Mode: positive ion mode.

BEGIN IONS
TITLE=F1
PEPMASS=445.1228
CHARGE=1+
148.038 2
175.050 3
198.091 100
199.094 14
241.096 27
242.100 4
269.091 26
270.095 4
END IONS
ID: Ion formula C21H21N2O9+; adduct and structure open. This ion alone may not settle the call. Estimated probability 0.96. Eluted at 165 s.

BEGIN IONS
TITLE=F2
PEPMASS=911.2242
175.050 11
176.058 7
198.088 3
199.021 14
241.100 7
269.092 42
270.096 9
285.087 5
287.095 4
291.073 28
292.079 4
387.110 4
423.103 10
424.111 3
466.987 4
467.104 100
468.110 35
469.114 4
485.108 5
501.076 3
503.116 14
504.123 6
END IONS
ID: Not annotated. Eluted at 168 s.

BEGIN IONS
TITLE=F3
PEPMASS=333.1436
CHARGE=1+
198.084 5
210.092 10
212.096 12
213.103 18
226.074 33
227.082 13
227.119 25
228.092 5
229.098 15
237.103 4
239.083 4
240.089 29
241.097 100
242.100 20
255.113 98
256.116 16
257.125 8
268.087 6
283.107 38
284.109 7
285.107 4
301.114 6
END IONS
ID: Fragment formulas: 255.113 C15H15N2O2+, 241.097 C14H13N2O2+. C17H21N2O5+; most likely C17H20N2O5 as [M+H]+. No structure assigned. Estimated probability 0.93. Eluted at 220 s.

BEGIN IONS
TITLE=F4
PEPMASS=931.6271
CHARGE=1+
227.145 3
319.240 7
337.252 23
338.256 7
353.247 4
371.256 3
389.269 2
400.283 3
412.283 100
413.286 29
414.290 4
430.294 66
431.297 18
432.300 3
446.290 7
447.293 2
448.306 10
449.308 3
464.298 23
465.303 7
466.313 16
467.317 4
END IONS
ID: Assigned ions: 448.306 C26H42NO5+, 430.294 C26H40NO4+, 412.283 C26H38NO3+, 337.252 C24H33O+. Ion formula C52H87N2O12+; adduct and structure open. Likely class: Steroids and steroid derivatives. Estimated probability 1.00. Eluted at 230 s.
Possible structures for C26H43NO6 [2M+H]+ (probability): glycocholic acid, CC(CCC(=O)NCC(=O)O)C1CCC2C3C(O)CC4CC(O)CCC4(C)C3CC(O)C12C: 0.30 | none of these: 0.70

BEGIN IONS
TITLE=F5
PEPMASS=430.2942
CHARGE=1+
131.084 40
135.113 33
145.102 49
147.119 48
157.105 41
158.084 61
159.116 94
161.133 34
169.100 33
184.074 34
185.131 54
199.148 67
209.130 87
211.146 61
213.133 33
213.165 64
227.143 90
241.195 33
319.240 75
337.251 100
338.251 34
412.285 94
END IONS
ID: Main product ions: 412.285 C26H38NO3+, 337.251 C24H33O+, 159.116 C12H15+. Formula only (level 4): ion C26H40NO4+; adduct uncertain. Co-elutes with F4, which gives this ion as a fragment: possibly formed in the source. Eluted at 231 s.

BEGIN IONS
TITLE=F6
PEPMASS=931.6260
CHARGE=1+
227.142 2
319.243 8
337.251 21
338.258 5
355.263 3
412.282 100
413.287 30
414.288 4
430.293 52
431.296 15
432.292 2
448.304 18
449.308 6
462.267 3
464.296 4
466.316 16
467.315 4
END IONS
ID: Main product ions: 466.316 C26H44NO6+, 448.304 C26H42NO5+, 430.293 C26H40NO4+, 412.282 C26H38NO3+, 337.251 C24H33O+, 319.243 C24H31+. Ion formula C52H87N2O12+; adduct and structure open. Estimated probability 1.00. Eluted at 246 s.
Possible structures for C26H43NO6 [2M+H]+ (probability): glycocholic acid, CC(CCC(=O)NCC(=O)O)C1CCC2C3C(O)CC4CC(O)CCC4(C)C3CC(O)C12C: 0.30 | none of these: 0.70

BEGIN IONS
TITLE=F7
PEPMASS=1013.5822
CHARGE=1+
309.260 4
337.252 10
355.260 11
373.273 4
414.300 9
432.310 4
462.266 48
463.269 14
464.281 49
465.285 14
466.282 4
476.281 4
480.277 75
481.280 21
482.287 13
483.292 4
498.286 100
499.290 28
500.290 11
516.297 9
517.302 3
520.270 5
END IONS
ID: Ion formula C52H89N2O13S2+; adduct and structure open. This ion alone may not settle the call. Estimated probability 0.92. Eluted at 250 s.

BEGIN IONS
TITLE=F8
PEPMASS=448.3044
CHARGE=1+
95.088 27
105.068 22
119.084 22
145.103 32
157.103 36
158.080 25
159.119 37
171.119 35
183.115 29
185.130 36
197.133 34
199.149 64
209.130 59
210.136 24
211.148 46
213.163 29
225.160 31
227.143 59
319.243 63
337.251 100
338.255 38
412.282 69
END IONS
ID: Fragments: 412.282 C26H38NO3+, 337.251 C24H33O+. Ion formula C26H42NO5+; adduct and structure open. Likely class: Steroids and steroid derivatives. Estimated probability 0.98. Eluted at 254 s.

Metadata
Source given for the study: animalia
Instrument: maXis
Preparation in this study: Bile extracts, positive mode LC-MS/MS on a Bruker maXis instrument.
Method: positive mode LC-MS/MS, maXis
Material: bile
Title: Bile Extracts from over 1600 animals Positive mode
Keywords: Bile Acids, Animals, Bile Salts
